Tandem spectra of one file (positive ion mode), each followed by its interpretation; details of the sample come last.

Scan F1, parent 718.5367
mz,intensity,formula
87.042,47,
95.086,41,C7H11+
110.106,33,
123.115,64,C9H15+
184.075,736,C12H10NO+
185.079,45,
229.143,66,C12H21O4+
247.238,43,
264.183,41,
265.255,71,
308.294,73,C20H38NO+
316.201,36,
339.288,53,C21H39O3+
394.242,37,
423.768,43,
434.268,35,
454.297,72,
454.325,53,C22H49NO6P+
533.332,42,
537.492,42,
575.503,47,C37H67O4+ (C2H10NO4P lost)
577.290,42,
577.520,999,C37H69O4+ (C2H8NO4P lost)
578.525,407,
579.525,93,
688.540,37,
716.549,61,
718.532,522,C39H77NO8P+ (precursor)
-> Composition C39H77NO8P+; not identified further. Likely class: Glycerophospholipids. Estimated probability 1.00. tR 12.5 min.

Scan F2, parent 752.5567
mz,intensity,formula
87.044,32,
125.001,47,
146.983,45,C4H4O4P+
148.996,16,
184.074,999,C5H15NO4P+
185.080,29,
294.316,16,
361.276,120,
362.272,35,
388.286,13,
389.301,30,
392.299,47,
393.296,23,
448.312,13,
550.495,17,
577.516,45,C37H69O4+ (C6H10NO3P lost)
578.542,15,
607.566,29,
608.549,16,
611.538,41,C41H71O3+ (C2H8NO4P lost)
612.541,20,
615.603,18,
697.467,17,
748.574,38,
749.006,19,
749.480,31,
749.626,13,
752.561,128,C43H79NO7P+ (precursor)
-> Composition C43H79NO7P+; not identified further. Likely class: Glycerophospholipids. Estimated probability 0.95. tR 12.6 min.

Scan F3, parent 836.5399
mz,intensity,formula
79.055,74,C6H7+
86.097,71,
87.045,223,C4H7O2+
95.087,71,
119.088,71,
125.002,96,
130.082,49,
157.104,66,
181.104,51,
184.074,999,
201.164,87,C15H21+
208.000,88,C5H7NO6P+
216.766,60,
267.204,54,
309.954,60,
341.307,145,
386.284,54,
450.194,49,
526.403,54,C30H57NO4P+
651.439,76,C37H64O7P+ (C9H15NO3 lost)
651.537,878,
652.534,364,
653.546,220,
654.535,118,
667.523,71,
756.992,70,
834.586,191,
836.544,202,C46H79NO10P+ (precursor)
-> phosphatidylserine; PS 40:6; C46H78NO10P; [M+H]+. Sum composition; the individual chains are not resolved. tR 13.1 min.

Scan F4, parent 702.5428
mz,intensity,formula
109.098,60,
135.120,68,
184.074,339,C5H15NO4P+
236.165,60,C14H22NO2+
249.134,66,
266.284,72,C18H36N+
308.302,93,
311.255,72,C19H35O3+
313.274,267,C19H37O3+
314.279,72,
339.291,999,C21H39O3+
340.301,101,C24H38N+
364.261,697,
365.261,74,
390.279,139,
462.293,122,C23H45NO6P+
463.297,108,
464.321,62,
561.530,378,
562.530,118,
563.523,87,
606.081,68,
659.229,66,
697.918,64,
698.959,397,
699.452,256,
699.968,106,
702.546,803,C39H77NO7P+ (precursor)
-> Composition C39H77NO7P+; not identified further. Likely class: Glycerophospholipids. Estimated probability 1.00. tR 13.3 min.

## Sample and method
MS platform: maXis
Run type: blank
Study: CalTech murine model autism study
MassIVE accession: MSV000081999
